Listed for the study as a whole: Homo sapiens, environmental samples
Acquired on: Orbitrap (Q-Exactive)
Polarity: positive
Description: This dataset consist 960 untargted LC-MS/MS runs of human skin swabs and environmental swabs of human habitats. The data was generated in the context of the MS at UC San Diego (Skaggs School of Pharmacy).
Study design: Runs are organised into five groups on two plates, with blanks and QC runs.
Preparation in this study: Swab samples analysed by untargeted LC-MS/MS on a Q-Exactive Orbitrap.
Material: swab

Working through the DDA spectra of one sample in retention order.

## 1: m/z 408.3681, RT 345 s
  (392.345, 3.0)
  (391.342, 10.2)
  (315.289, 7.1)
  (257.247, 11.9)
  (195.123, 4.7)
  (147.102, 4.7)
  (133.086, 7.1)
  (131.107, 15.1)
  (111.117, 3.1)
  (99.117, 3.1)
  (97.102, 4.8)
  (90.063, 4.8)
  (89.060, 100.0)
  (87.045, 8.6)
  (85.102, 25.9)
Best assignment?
Likely formula C22H46O5 ([M+NH4]+, ion C22H50NO5+). Likely class: Organooxygen compounds.
Peak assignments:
85.102 C6H13+
87.045 C4H7O2+
97.102 C7H13+
131.107 C7H15O2+
147.102 C7H15O3+
195.123 C8H19O5+
315.289 C19H39O3+ loss of C3H11NO2
391.342 C22H47O5+ loss of NH3
Chance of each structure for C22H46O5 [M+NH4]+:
CCCCCCCCCCCCOCCOCCOCC(C)OCC(C)O (in silico): 0.05
2-[2-[2-(2-tetradecoxyethoxy)ethoxy]ethoxy]ethanol, CCCCCCCCCCCCCCOCCOCCOCCOCCO: 0.05
not listed: 0.90

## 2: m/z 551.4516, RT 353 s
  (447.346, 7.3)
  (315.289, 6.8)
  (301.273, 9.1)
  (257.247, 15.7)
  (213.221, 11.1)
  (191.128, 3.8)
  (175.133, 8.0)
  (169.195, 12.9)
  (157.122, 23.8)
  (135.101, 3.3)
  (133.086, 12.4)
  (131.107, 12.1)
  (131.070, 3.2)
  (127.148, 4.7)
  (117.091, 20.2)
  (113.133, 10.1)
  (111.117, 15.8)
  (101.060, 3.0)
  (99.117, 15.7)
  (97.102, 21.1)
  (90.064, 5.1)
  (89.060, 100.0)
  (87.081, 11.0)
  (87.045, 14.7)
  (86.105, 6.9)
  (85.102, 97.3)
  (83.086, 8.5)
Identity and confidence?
Likely formula C30H62O8 ([M+H]+, ion C30H63O8+). Likely class: Organooxygen compounds.
Peak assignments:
83.086 C6H11+
85.102 C6H13+
87.045 C4H7O2+
87.081 C5H11O+
97.102 C7H13+
99.117 C7H15+
111.117 C8H15+
113.133 C8H17+
117.091 C6H13O2+
127.148 C9H19+
131.107 C7H15O2+
157.122 C9H17O2+
169.195 C12H25+
175.133 C9H19O3+
213.221 C14H29O+
257.247 C16H33O2+
301.273 C18H37O3+
315.289 C19H39O3+

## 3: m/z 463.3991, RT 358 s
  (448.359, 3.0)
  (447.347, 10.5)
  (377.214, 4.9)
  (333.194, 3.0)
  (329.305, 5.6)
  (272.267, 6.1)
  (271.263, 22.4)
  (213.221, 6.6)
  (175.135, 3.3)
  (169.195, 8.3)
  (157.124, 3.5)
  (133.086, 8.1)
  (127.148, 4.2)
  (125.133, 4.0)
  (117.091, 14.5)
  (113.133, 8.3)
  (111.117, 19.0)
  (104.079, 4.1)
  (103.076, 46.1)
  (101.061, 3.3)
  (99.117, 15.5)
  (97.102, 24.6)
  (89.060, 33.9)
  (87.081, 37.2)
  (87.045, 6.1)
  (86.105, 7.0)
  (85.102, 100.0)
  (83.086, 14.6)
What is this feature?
Likely formula C26H54O6 ([M+H]+, ion C26H55O6+). Likely class: Organooxygen compounds.
Peak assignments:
83.086 C6H11+
85.102 C6H13+
87.045 C4H7O2+
87.081 C5H11O+
97.102 C7H13+
99.117 C7H15+
103.076 C5H11O2+
111.117 C8H15+
113.133 C8H17+
117.091 C6H13O2+
125.133 C9H17+
127.148 C9H19+
169.195 C12H25+
213.221 C14H29O+
271.263 C17H35O2+
329.305 C20H41O3+

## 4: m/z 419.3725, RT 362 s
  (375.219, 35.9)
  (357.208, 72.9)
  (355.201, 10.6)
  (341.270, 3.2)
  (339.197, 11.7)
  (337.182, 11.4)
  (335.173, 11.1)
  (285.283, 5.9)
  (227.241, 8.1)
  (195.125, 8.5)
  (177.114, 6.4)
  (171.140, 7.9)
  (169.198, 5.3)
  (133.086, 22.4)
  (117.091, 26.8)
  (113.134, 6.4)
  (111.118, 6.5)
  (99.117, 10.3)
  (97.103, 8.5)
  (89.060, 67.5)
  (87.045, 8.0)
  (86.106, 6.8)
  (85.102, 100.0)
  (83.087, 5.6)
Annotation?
Ion formula C24H51O5+; adduct and structure open. This ion alone may not settle the call.
Peak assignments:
85.102 C6H13+
99.117 C7H15+
117.091 C6H13O2+

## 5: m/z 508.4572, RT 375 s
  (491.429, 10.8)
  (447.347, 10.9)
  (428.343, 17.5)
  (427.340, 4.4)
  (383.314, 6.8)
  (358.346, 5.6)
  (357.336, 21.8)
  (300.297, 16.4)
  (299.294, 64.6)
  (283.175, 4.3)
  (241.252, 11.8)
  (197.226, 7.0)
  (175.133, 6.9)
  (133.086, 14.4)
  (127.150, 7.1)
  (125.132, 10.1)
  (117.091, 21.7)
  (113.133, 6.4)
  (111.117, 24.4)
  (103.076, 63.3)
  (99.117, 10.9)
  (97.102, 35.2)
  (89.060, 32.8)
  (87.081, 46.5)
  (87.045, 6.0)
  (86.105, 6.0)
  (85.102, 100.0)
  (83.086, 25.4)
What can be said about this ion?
Likely formula C28H58O6 ([M+NH4]+, ion C28H62NO6+). Likely class: Organooxygen compounds.
Peak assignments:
83.086 C6H11+
85.102 C6H13+
87.045 C4H7O2+
87.081 C5H11O+
97.102 C7H13+
99.117 C7H15+
103.076 C5H11O2+
111.117 C8H15+
113.133 C8H17+
117.091 C6H13O2+
125.132 C9H17+
175.133 C9H19O3+
197.226 C14H29+
241.252 C16H33O+
491.429 C28H59O6+ loss of NH3

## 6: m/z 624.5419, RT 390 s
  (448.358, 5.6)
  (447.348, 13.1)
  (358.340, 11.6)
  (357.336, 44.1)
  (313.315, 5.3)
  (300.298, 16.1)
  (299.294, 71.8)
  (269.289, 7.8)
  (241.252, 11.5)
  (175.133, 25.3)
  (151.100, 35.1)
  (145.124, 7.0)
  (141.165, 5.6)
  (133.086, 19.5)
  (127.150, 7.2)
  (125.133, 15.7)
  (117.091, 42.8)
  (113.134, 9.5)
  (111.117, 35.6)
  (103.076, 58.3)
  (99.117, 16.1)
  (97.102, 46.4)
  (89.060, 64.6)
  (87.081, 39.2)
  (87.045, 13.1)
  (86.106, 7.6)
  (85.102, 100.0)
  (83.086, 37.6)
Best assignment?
Ion formula C34H74NO8+; adduct and structure open. Likely class: Organooxygen compounds.
Peak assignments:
83.086 C6H11+
85.102 C6H13+
87.045 C4H7O2+
87.081 C5H11O+
97.102 C7H13+
99.117 C7H15+
103.076 C5H11O2+
111.117 C8H15+
117.091 C6H13O2+
125.133 C9H17+
151.100 C9H13NO+•
175.133 C9H19O3+
241.252 C16H33O+
299.294 C19H39O2+
